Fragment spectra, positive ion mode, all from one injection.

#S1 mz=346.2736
346.2740 999 precursor
300.2686 283 C21H34N+ loss of CH2O2
328.2633 254
244.0780 22
95.0344 21
91.0475 19
ID: The ion is C22H36NO2+. Confidence 0.99. It comes off at 1267 s.

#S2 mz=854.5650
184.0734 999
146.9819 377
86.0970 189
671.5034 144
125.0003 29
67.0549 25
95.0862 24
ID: No annotation. It comes off at 1269 s.

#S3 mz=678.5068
537.4884 999 C34H65O4+ loss of C2H8NO4P
95.0860 881 C7H11+
57.0707 814 C4H9+
81.0704 669 C6H9+
109.1016 661 C8H13+
71.0862 657 C5H11+
83.0861 443 C6H11+
97.1016 437 C7H13+
85.1017 382 C6H13+
123.1169 365 C9H15+
ID: The ion is C36H73NO8P+. Likely class: Glycerophospholipids. Confidence 1.00. It comes off at 1270 s.

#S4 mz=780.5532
184.0733 999 C5H15NO4P+
95.0859 172 C7H11+
81.0705 134 C6H9+
355.3205 100
67.0549 98 C5H7+
109.1016 89 C8H13+
93.0704 88 C7H9+
69.0705 80 C5H9+
83.0860 78 C6H11+
119.0857 69 C9H11+
ID: phosphatidylcholine; PC 36:5; C44H78NO8P; [M+H]+. Sum composition; the individual chains are not resolved. It comes off at 1271 s.

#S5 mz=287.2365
287.2368 999 precursor
269.2263 615 C20H29+ loss of H2O
105.0702 545 C8H9+ loss of C12H22O
131.0856 528 C10H11+ loss of C10H20O
171.1171 305 C13H15+ loss of C7H16O
117.0702 287 C9H9+ loss of C11H22O
157.1015 279 C12H13+ loss of C8H18O
161.0963 258 C11H13O+ loss of C9H18
71.0863 253 C5H11+
243.2108 237 C18H27+ loss of C2H4O
ID: The ion is C20H31O+. Confidence 1.00. It comes off at 1273 s.

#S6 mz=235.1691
235.1693 999 precursor
161.1325 430 C12H17+ loss of C3H6O2
203.1431 418 C14H19O+ loss of CH4O
175.1481 240 C13H19+ loss of C2H4O2
185.1328 214 C14H17+ loss of CH6O2
119.0857 150 C9H11+ loss of C6H12O2
93.0703 85 C7H9+ loss of C8H14O2
121.1016 66 C9H13+ loss of C6H10O2
107.0859 53 C8H11+ loss of C7H12O2
81.0705 48 C6H9+ loss of C9H14O2
ID: The ion is C15H23O2+. Confidence 1.00. It comes off at 1274 s.

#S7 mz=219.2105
219.2107 999 precursor
135.1169 654 C10H15+ loss of C6H12
121.1014 642 C9H13+ loss of C7H14
149.1325 561 C11H17+ loss of C5H10
81.0704 394 C6H9+ loss of C10H18
107.0860 377 C8H11+ loss of C8H16
93.0703 289 C7H9+ loss of C9H18
95.0862 269 C7H11+ loss of C9H16
163.1483 241 C12H19+ loss of C4H8
177.1643 167 C13H21+ loss of C3H6
ID: The ion is C16H27+. Confidence 1.00. It comes off at 1275 s.

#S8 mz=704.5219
95.0860 999 C7H11+
563.5040 954 C36H67O4+ loss of C2H8NO4P
81.0705 657 C6H9+
69.0706 609 C5H9+
83.0861 575 C6H11+
109.1015 532 C8H13+
97.1016 503 C7H13+
57.0707 494 C4H9+
184.0733 387 C5H15NO4P+
71.0862 361 C5H11+
ID: The ion is C38H75NO8P+. Likely class: Glycerophospholipids. Confidence 1.00. It comes off at 1278 s.

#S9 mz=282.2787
282.2790 999 precursor
69.0707 156 C5H9+
95.0859 148 C7H11+ loss of C11H25NO
83.0859 147 C6H11+ loss of C12H25NO
81.0705 135 C6H9+
264.2682 100
97.1015 96 C7H13+ loss of C11H23NO
72.0450 87 C3H6NO+
57.0705 87 C4H9+
109.1012 84 C8H13+ loss of C10H23NO
ID: The ion is C18H36NO+. Confidence 1.00. It comes off at 1285 s.

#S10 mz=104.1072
104.1074 999 precursor
60.0815 194 C3H10N+ protonated trimethylamine
62.9298 173
58.0658 18 C3H8N+ dimethyliminium
92.0305 14
52.9697 7
55.9188 6
ID: C5H14NO, seen as [M]+; assigned to Choline, C[N+](C)(C)CCO. Likely class: Organonitrogen compounds. Confidence 0.92. It comes off at 1285 s.
Ranked candidates for C5H14NO [M]+: Choline, C[N+](C)(C)CCO (92%) | something else (8%)

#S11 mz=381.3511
381.3528 999 precursor
95.0859 284 C7H11+
109.1015 265 C8H13+
123.1169 207 C9H15+
81.0705 204 C6H9+
149.1328 185 C11H17+
161.1323 168 C12H17+
163.1482 151 C12H19+
285.2578 133 C21H33+ loss of C7H12
215.1794 133 C16H23+ loss of C12H22
ID: The ion is C28H45+. Likely class: Steroids and steroid derivatives. Confidence 0.98. It comes off at 1286 s.

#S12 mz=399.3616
381.3530 999 C28H45+ loss of H2O
95.0860 670 C7H11+
241.1953 593 C18H25+ loss of C10H22O
227.1798 472 C17H23+ loss of C11H24O
215.1797 426 C16H23+ loss of C12H24O
81.0704 395 C6H9+
109.1014 339 C8H13+
83.0862 328 C6H11+
255.2106 325 C19H27+ loss of C9H20O
147.1174 324 C11H15+
ID: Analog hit: 22R-hydroxycholesterol (LMST01010086) | CC(C)CCC(O)C(C)C1CCC2C3CC=C4CC(O)CCC4(C)C3CCC12C | [M+H-H2O]+ | delta +14.0157 | +CH2. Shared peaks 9, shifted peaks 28. Ion formula C28H47O+. Most simply one more CH2 (methylated form or homolog), position undetermined. The formula is firmer than the structure. It comes off at 1286 s.

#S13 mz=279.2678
83.0860 999 C6H11+ loss of C13H24O
95.0860 784 C7H11+ loss of C12H24O
69.0706 778 C5H9+
81.0704 641 C6H9+ loss of C13H26O
97.1014 639 C7H13+ loss of C12H22O
279.2682 616 precursor
109.1017 533 C8H13+ loss of C11H22O
135.1169 450 C10H15+ loss of C9H20O
261.2574 438
55.0550 428 C4H7+
ID: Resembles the [M+H-H2O]+ spectrum of FA 16:1 (m/z 237.2213); the precursor differs by +C3H6. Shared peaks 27, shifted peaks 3. That gives C19H35O+. Probably C3H6 more (longer chain); the site is not known. It comes off at 1289 s.

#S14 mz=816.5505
146.9818 999 C2H5NaO4P+
86.0969 450 C5H12N+
633.4852 316 C33H71NaO7P+ loss of C12H9NO
184.0733 108
327.2891 87
95.0860 67 C7H11+
81.0704 57 C6H9+
611.5049 43
67.0549 37
109.1015 37
ID: Likely formula C45H80NO8P ([M+Na]+, ion C45H80NNaO8P+). Likely class: Glycerophospholipids. Confidence 0.90. It comes off at 1290 s.

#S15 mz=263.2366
263.2368 999 precursor
245.2263 811 C18H29+ loss of H2O
95.0860 675 C7H11+ loss of C11H20O
81.0704 649 C6H9+ loss of C12H22O
109.1015 514 C8H13+ loss of C10H18O
67.0549 368 C5H7+ loss of C13H24O
133.1012 336 C10H13+ loss of C8H18O
123.1169 310 C9H15+ loss of C9H16O
121.1014 297 C9H13+ loss of C9H18O
147.1168 276 C11H15+ loss of C7H16O
ID: The ion is C18H31O+. Likely class: Fatty Acyls. Confidence 1.00. It comes off at 1291 s.

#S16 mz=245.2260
245.2263 999 precursor
133.1013 310 C10H13+ loss of C8H16
161.1324 297 C12H17+ loss of C6H12
147.1169 266 C11H15+ loss of C7H14
95.0860 213 C7H11+ loss of C11H18
119.0857 212 C9H11+ loss of C9H18
175.1479 198 C13H19+ loss of C5H10
121.1014 189 C9H13+ loss of C9H16
81.0704 180 C6H9+ loss of C12H20
135.1169 163 C10H15+ loss of C8H14
ID: The ion is C18H29+. Confidence 1.00. It comes off at 1292 s.
Ranked candidates for C18H30O [M+H-H2O]+: octadeca-7,9,12,15-tetraen-6-ol, CCC=CCC=CCC=CC=CC(O)CCCCC (27%) | octadeca-3,6,10,12-tetraen-9-ol, CCC=CCC=CCC(O)C=CC=CCCCCC (6%) | octadeca-4,6,9,12-tetraen-3-ol, CCCCCC=CCC=CCC=CC=CC(O)CC (4%) | something else (63%)

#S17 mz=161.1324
161.1324 999 precursor
119.0857 315 C9H11+ loss of C3H6
133.1009 233 C10H13+ loss of C2H4
105.0702 215 C8H9+ loss of C4H8
111.9684 108
81.0703 93 C6H9+ loss of C6H8
91.0549 81 C7H7+ loss of C5H10
119.9567 63
79.0545 43 C6H7+ loss of C6H10
66.9405 39
ID: The ion is C12H17+. Confidence 1.00. It comes off at 1293 s.
Ranked candidates for C12H18O [M+H-H2O]+: CC1(C)C2CC=C(C3(O)CC3)C1C2 (13%) | 2-ethenyl-6-ethylidenebicyclo[2.2.2]octan-2-ol, C=CC1(O)CC2CCC1C(=CC)C2 (8%) | something else (79%)

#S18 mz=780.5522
184.0733 999 C5H15NO4P+
95.0860 103 C7H11+
355.3207 101 C22H43O3+
86.0970 76 C5H12N+
81.0704 74 C6H9+
109.1012 58 C8H13+
67.0550 55 C5H7+
83.0861 54 C6H11+
119.0857 51 C9H11+
57.0706 45 C4H9+
ID: PC 36:5, C44H78NO8P, [M+H]+; phosphatidylcholine by its class-specific fragments. Sum composition; the individual chains are not resolved. It comes off at 1295 s.

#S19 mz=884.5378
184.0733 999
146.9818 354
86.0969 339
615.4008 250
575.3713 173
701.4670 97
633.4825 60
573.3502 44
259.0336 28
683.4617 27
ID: No annotation. It comes off at 1306 s.

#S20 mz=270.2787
270.2786 999 precursor
84.0814 207 C5H10N+ loss of C12H26O
70.0658 172 C4H8N+
69.0705 156 C5H9+
83.0861 152 C6H11+ loss of C11H25NO
55.0550 146 C4H7+
97.1016 99 C7H13+ loss of C10H23NO
252.2672 98
57.0706 79 C4H9+
85.1015 67 C6H13+ loss of C11H23NO
ID: The ion is C17H36NO+. Confidence 1.00. It comes off at 1308 s.

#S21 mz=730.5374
184.0733 999 C5H15NO4P+
339.2893 561
81.0705 281 C6H9+
95.0860 281 C7H11+
109.1015 196 C8H13+
97.1016 175 C7H13+
83.0861 160 C6H11+
69.0705 159 C5H9+
589.5192 155 C38H69O4+ loss of C2H8NO4P
57.0706 147 C4H9+
ID: The ion is C40H77NO8P+. Likely class: Glycerophospholipids. Confidence 0.99. It comes off at 1310 s.

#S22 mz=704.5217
563.5035 999 C36H67O4+ loss of C2H8NO4P
95.0860 979 C7H11+
81.0704 675 C6H9+
109.1016 578 C8H13+
83.0861 550 C6H11+
69.0705 501 C5H9+
97.1016 479 C7H13+
57.0706 429 C4H9+
71.0862 375 C5H11+
123.1169 367 C9H15+
ID: The ion is C38H75NO8P+. Likely class: Glycerophospholipids. Confidence 1.00. It comes off at 1311 s.

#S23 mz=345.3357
57.0343 999 C3H5O+
75.0447 671 C3H7O2+
57.0706 572 C4H9+
71.0861 455 C5H11+
93.0551 433 C3H9O3+
85.1019 286 C6H13+
327.9151 73
304.2758 70
121.9992 69
82.9225 62
ID: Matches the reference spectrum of MG O-18:0: C21H44O3, ion [M+H]+. The spectrum gives chain length, not branching or attachment site. Compound class: ether monoacylglycerol. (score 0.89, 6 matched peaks). It comes off at 1311 s.

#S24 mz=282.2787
72.0450 999 C3H6NO+
282.2785 701 precursor
69.0706 213 C5H9+
55.0550 191 C4H7+
83.0862 185 C6H11+ loss of C12H25NO
82.0657 143 C5H8N+
57.0708 136 C4H9+
95.0860 131 C7H11+ loss of C11H25NO
97.1016 114 C7H13+ loss of C11H23NO
92.0299 112
ID: Likely formula C18H35NO ([M+H]+, ion C18H36NO+). Confidence 0.90. It comes off at 1316 s.
Ranked candidates for C18H35NO [M+H]+: CCCCCCCCCCCCCCCC=CC=NO (in silico) (16%) | something else (84%)

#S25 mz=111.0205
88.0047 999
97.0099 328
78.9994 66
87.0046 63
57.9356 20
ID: Not annotated. It comes off at 1318 s.

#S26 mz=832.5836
184.0733 999 C5H15NO4P+
299.0618 139
355.0700 138
91.0579 107
73.0474 101
86.0970 96 C5H12N+
239.0951 96
285.0097 90
359.0285 73
167.0555 63
ID: Fragments are those of a phosphatidylcholine. Mass fits PC 40:7, C48H82NO8P, as [M+H]+. It comes off at 1321 s.

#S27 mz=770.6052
184.0733 999 C5H15NO4P+
83.0860 501 C6H11+
69.0705 463 C5H9+
57.0707 457 C4H9+
97.1016 448 C7H13+
71.0861 323 C5H11+
55.0550 223 C4H7+
111.1171 180 C8H15+
85.1017 180 C6H13+
95.0860 175 C7H11+
ID: The ion is C44H85NO7P+. Likely class: Glycerophospholipids. Confidence 0.91. It comes off at 1325 s.

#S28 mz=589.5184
95.0859 999 C7H11+
81.0704 939 C6H9+
67.0549 633 C5H7+
109.1015 476 C8H13+
57.0706 461 C4H9+
97.1016 366 C7H13+
83.0861 363 C6H11+
69.0705 348 C5H9+
123.1169 320 C9H15+
71.0861 320 C5H11+
ID: The ion is C38H69O4+. Likely class: Glycerolipids. Confidence 0.99. It comes off at 1326 s.

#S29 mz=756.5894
184.0733 999 C5H15NO4P+
365.3050 288 C23H41O3+
95.0859 125 C7H11+
81.0704 110 C6H9+
83.0861 81 C6H11+
67.0549 79 C5H7+
69.0705 78 C5H9+
109.1018 74 C8H13+
294.3165 72 C20H40N+
392.2933 69 C20H43NO4P+
ID: The ion is C43H83NO7P+. Likely class: Glycerophospholipids. Confidence 0.98. It comes off at 1328 s.

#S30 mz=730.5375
95.0859 999 C7H11+
81.0704 877 C6H9+
589.5191 799 C38H69O4+ loss of C2H8NO4P
109.1015 558 C8H13+
67.0549 512 C5H7+
83.0861 501 C6H11+
97.1015 465 C7H13+
123.1170 385 C9H15+
57.0706 361 C4H9+
69.0705 317 C5H9+
ID: The ion is C40H77NO8P+. Likely class: Glycerophospholipids. Confidence 1.00. It comes off at 1331 s.

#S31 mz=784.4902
184.0733 999 C5H15NO4P+
91.0547 287 C7H7+
131.0856 277 C10H11+
93.0703 262 C7H9+
79.0547 227 C6H7+
67.0549 219 C5H7+
95.0859 218 C7H11+
105.0702 205 C8H9+
81.0704 200 C6H9+
119.0857 193 C9H11+
ID: The ion is C45H71NO8P+. Likely class: Glycerophospholipids. Confidence 0.92. It comes off at 1332 s.

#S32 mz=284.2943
284.2947 999 precursor
84.0813 200 C5H10N+
69.0705 149 C5H9+
97.1017 126 C7H13+ loss of C11H25NO
70.0657 122 C4H8N+
83.0861 104 C6H11+
57.0706 93 C4H9+
55.0550 74 C4H7+
266.2847 70 C18H36N+ loss of H2O
71.0861 59 C5H11+
ID: Likely formula C18H37NO ([M+H]+, ion C18H38NO+). Confidence 0.90. It comes off at 1333 s.
Ranked candidates for C18H37NO [M+H]+: N-octadecylidenehydroxylamine, CCCCCCCCCCCCCCCCCC=NO (18%) | something else (82%)

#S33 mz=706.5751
57.0706 999 C4H9+
71.0862 949 C5H11+
85.1017 686 C6H13+
57.0343 426 C3H5O+
184.0736 210 C5H15NO4P+
95.0860 100 C7H11+
81.0705 68 C6H9+
97.1015 61 C7H13+
282.2780 50
99.1175 46 C7H15+
ID: The ion is C39H81NO7P+. Likely class: Glycerophospholipids. Confidence 0.98. It comes off at 1337 s.

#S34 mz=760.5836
184.0733 999 C5H15NO4P+
95.0859 393 C7H11+
619.5668 334 C40H75O4+ loss of C2H8NO4P
57.0706 283 C4H9+
81.0704 249 C6H9+
109.1015 241 C8H13+
83.0860 240 C6H11+
97.1015 226 C7H13+
71.0861 224 C5H11+
69.0705 181 C5H9+
ID: Formula only (level 4): ion C42H83NO8P+; adduct uncertain. It comes off at 1340 s.

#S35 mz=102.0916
102.0917 999 precursor
59.0736 189
58.0658 146 C3H8N+ loss of C2H4O
74.0607 52 C3H8NO+ loss of C2H4
61.0403 36
56.9656 31
87.0683 20
90.0267 19
84.0894 18
60.0452 15 C2H6NO+ loss of C3H6
ID: The ion is C5H12NO+. Likely class: Organonitrogen compounds. Confidence 0.97. It comes off at 1342 s.

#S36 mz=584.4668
102.0553 999 C4H8NO2+
566.4570 463 C37H60NO3+ loss of H2O
81.0704 317 C6H9+
184.0967 231 C9H14NO3+
56.0502 148 C3H6N+
69.0705 135 C5H9+
95.0860 124 C7H11+
226.1437 74 C12H20NO3+
121.1013 73 C9H13+
224.1285 68 C12H18NO3+
ID: Tentative composition C37H62NO4+. Confidence 0.81. It comes off at 1344 s.

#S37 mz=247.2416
247.2420 999 precursor
121.1013 895 C9H13+ loss of C9H18
135.1168 841 C10H15+ loss of C8H16
149.1323 559 C11H17+ loss of C7H14
95.0859 471 C7H11+ loss of C11H20
81.0703 457 C6H9+ loss of C12H22
107.0859 406 C8H11+ loss of C10H20
124.0872 369
93.0703 368 C7H9+ loss of C11H22
109.1013 313 C8H13+ loss of C10H18
ID: The ion is C18H31+. Confidence 1.00. It comes off at 1345 s.

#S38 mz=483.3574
483.3582 999 precursor
465.3491 518 C30H45N2O2+ loss of H2O
423.3373 510 C28H43N2O+ loss of C2H4O2
128.0706 400 C6H10NO2+
158.0603 322 C10H8NO+
290.2839 250
338.3054 224 C21H40NO2+ loss of C9H7NO
202.0866 186 C12H12NO2+
278.2846 185 C19H36N+
396.3268 162 C27H42NO+ loss of C3H5NO2
ID: Formula only (level 4): C30H46N2O3, [M+H]+. It comes off at 1349 s.

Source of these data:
Organism or sample type: Caenorhabditis elegans
MS platform: Q Exactive HF
Preparation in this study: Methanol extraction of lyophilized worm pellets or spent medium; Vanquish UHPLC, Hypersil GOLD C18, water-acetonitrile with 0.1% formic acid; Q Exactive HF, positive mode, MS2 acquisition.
Method: MS2 acquisition: top5
Genotype: wild type (N2)
Material: worm body (endo-metabolome)
Title: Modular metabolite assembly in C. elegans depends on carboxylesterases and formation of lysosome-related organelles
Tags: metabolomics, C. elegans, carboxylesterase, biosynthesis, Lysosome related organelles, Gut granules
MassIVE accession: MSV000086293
